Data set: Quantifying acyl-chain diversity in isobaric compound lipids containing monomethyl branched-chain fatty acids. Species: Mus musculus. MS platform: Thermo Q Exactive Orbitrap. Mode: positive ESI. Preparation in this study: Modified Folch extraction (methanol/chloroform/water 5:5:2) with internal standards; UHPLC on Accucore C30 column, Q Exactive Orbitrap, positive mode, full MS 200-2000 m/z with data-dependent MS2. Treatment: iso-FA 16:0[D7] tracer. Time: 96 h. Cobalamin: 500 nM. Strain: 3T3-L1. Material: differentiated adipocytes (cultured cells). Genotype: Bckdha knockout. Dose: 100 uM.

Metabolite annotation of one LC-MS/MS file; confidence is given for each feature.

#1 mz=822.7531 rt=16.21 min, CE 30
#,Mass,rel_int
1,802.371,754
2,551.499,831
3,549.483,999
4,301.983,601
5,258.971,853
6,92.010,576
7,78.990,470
Lipid: TG 48:1 (C51H96O6, [M+NH4]+).

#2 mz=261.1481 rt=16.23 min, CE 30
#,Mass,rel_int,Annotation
1,149.023,999,C8H5O3+
2,121.028,38,
3,71.086,132,C5H11+
4,57.070,143,C4H9+
The ion is C16H21O3+. (p = 1.00)

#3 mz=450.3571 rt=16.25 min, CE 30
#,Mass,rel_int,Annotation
1,149.023,90,C8H5O3+
2,71.085,21,
3,60.081,999,C3H10N+
The ion is C27H48NO4+. (p = 0.97)

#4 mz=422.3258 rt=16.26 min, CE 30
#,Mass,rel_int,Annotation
1,218.150,22,
2,209.935,37,
3,172.883,22,
4,167.033,151,C8H7O4+
5,149.023,999,C8H5O3+
6,85.101,30,
7,79.886,22,
8,71.085,154,C5H11+
9,57.070,84,C4H9+
C25H44NO4+; most likely C25H40O4 as [M+NH4]+. No structure assigned. (p = 0.94)

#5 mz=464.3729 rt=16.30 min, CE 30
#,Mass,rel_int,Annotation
1,149.023,43,C8H5O3+
2,74.096,999,C4H12N+
3,57.070,52,C4H9+
Tentative composition C28H50NO4+. (p = 0.78)

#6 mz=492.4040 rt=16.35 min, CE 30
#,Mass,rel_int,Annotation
1,102.128,999,
2,85.101,87,C6H13+
3,60.081,23,
Tentative composition C30H54NO4+. (p = 0.81)

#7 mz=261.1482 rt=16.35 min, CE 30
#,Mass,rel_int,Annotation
1,149.023,999,C8H5O3+
2,121.028,33,
3,71.086,144,C5H11+
4,57.070,140,C4H9+
The ion is C16H21O3+. (p = 1.00)

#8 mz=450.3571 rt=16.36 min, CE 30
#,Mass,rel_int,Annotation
1,149.023,91,C8H5O3+
2,71.085,22,
3,60.081,999,C3H10N+
The ion is C27H48NO4+. (p = 0.97)

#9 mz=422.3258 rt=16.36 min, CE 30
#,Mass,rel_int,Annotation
1,242.732,26,
2,237.178,23,
3,167.033,127,C8H7O4+
4,156.894,26,
5,149.023,999,C8H5O3+
6,148.847,24,
7,128.960,24,
8,112.107,24,
9,107.107,28,
10,92.009,25,
11,91.026,26,
12,71.086,129,C5H11+
13,67.060,20,
14,57.070,136,C4H9+
C25H44NO4+; most likely C25H40O4 as [M+NH4]+. No structure assigned. (p = 0.93)

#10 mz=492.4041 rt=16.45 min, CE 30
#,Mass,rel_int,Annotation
1,102.128,999,
2,85.101,77,C6H13+
3,60.081,22,
Tentative composition C30H54NO4+. (p = 0.81)

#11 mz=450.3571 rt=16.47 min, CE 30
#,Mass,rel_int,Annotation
1,149.023,94,C8H5O3+
2,60.081,999,C3H10N+
The ion is C27H48NO4+. (p = 0.97)

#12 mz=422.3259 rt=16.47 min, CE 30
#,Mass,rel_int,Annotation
1,397.115,29,
2,370.668,25,
3,181.952,25,
4,167.034,102,C8H7O4+
5,149.023,999,C8H5O3+
6,90.976,23,
7,71.085,170,C5H11+
8,61.980,22,
9,57.070,93,C4H9+
C25H44NO4+; most likely C25H40O4 as [M+NH4]+. No structure assigned. (p = 0.94)

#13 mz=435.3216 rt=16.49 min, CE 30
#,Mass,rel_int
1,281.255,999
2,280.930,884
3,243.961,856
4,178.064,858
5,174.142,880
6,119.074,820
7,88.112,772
Unknown.

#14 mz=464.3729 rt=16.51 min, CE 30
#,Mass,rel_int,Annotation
1,149.023,38,
2,74.096,999,C4H12N+
3,57.070,40,C4H9+
Tentative composition C28H50NO4+. (p = 0.78)

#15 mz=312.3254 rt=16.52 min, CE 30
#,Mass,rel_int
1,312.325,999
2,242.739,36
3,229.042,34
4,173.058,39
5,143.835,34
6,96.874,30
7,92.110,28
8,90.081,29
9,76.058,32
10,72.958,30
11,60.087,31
Unknown.

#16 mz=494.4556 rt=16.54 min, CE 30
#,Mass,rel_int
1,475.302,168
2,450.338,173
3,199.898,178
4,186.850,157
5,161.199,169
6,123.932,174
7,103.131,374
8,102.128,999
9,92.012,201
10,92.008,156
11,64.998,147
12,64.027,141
Unknown.

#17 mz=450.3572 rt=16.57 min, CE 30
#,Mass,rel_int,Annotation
1,149.023,114,C8H5O3+
2,140.115,31,
3,139.112,61,C9H15O+
4,60.081,999,C3H10N+
The ion is C27H48NO4+. (p = 0.97)

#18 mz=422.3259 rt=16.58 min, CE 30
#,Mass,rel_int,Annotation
1,409.816,27,
2,222.150,25,
3,202.245,30,
4,167.033,122,C8H7O4+
5,149.023,999,C8H5O3+
6,146.138,22,
7,101.916,25,
8,71.085,139,C5H11+
9,57.070,100,C4H9+
C25H44NO4+; most likely C25H40O4 as [M+NH4]+. No structure assigned. (p = 0.94)

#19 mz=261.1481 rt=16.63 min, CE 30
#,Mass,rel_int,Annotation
1,149.023,999,C8H5O3+
2,121.028,31,
3,71.086,152,C5H11+
4,57.070,145,C4H9+
The ion is C16H21O3+. Likely class: Benzene and substituted derivatives. (p = 1.00)

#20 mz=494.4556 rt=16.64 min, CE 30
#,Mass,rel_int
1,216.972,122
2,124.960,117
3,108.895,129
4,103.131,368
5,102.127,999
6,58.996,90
Unknown.

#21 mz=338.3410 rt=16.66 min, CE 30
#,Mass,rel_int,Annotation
1,338.341,812,precursor
2,301.149,361,
3,279.764,388,
4,252.289,374,
5,236.861,394,
6,174.053,346,
7,121.086,354,
8,111.117,440,C8H15+
9,97.101,680,C7H13+
10,92.009,403,
11,85.101,347,C6H13+
12,83.085,999,C6H11+
13,69.070,556,C5H9+
14,57.070,462,C4H9+
The ion is C22H44NO+. (p = 0.92)

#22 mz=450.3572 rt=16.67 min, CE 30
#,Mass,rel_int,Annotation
1,149.023,110,C8H5O3+
2,139.112,30,
3,71.085,21,
4,60.081,999,C3H10N+
The ion is C27H48NO4+. (p = 0.97)

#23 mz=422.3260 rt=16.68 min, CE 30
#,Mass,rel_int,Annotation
1,377.838,26,
2,315.256,29,
3,196.042,26,
4,167.033,144,C8H7O4+
5,149.023,999,C8H5O3+
6,92.012,70,
7,92.006,44,
8,89.060,26,
9,71.085,124,C5H11+
10,57.070,119,C4H9+
C25H44NO4+; most likely C25H40O4 as [M+NH4]+. No structure assigned. (p = 0.93)

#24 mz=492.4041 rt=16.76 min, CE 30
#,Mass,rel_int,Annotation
1,102.128,999,
2,85.101,97,C6H13+
3,60.081,25,
Tentative composition C30H54NO4+. (p = 0.81)

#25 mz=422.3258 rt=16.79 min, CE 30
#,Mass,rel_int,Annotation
1,300.259,32,
2,212.180,26,
3,167.033,114,C8H7O4+
4,149.023,999,C8H5O3+
5,103.975,25,
6,71.085,146,C5H11+
7,60.081,26,
8,57.070,116,C4H9+
C25H44NO4+; most likely C25H40O4 as [M+NH4]+. No structure assigned. (p = 0.94)

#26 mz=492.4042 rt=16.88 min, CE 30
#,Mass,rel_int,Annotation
1,102.128,999,
2,85.101,80,C6H13+
3,74.096,21,
4,60.081,24,
Tentative composition C30H54NO4+. (p = 0.81)

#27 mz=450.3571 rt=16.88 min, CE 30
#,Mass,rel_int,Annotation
1,167.033,26,
2,149.023,93,C8H5O3+
3,60.081,999,C3H10N+
The ion is C27H48NO4+. (p = 0.97)

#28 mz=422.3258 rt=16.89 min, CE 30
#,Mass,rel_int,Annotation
1,359.684,31,
2,222.741,31,
3,167.034,160,C8H7O4+
4,149.023,999,C8H5O3+
5,92.009,42,
6,73.040,27,
7,71.085,161,C5H11+
8,57.070,93,C4H9+
C25H44NO4+; most likely C25H40O4 as [M+NH4]+. No structure assigned. (p = 0.94)

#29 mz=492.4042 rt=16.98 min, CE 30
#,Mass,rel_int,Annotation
1,102.128,999,
2,85.101,75,C6H13+
3,60.081,27,
Tentative composition C30H54NO4+. (p = 0.81)

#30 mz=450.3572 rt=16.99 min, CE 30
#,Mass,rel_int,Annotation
1,167.034,21,
2,149.023,99,C8H5O3+
3,71.085,24,
4,60.081,999,C3H10N+
The ion is C27H48NO4+. (p = 0.97)

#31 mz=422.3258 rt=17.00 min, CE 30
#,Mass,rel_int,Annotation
1,375.680,36,
2,167.034,109,C8H7O4+
3,149.023,999,C8H5O3+
4,71.085,131,C5H11+
5,62.080,25,
6,57.070,134,C4H9+
C25H44NO4+; most likely C25H40O4 as [M+NH4]+. No structure assigned. (p = 0.94)

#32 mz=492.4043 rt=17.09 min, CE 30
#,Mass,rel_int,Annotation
1,102.128,999,
2,85.101,92,C6H13+
Tentative composition C30H54NO4+. (p = 0.81)

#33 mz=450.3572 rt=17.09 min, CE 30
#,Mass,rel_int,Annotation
1,149.023,93,C8H5O3+
2,92.010,25,
3,60.081,999,C3H10N+
The ion is C27H48NO4+. (p = 0.97)
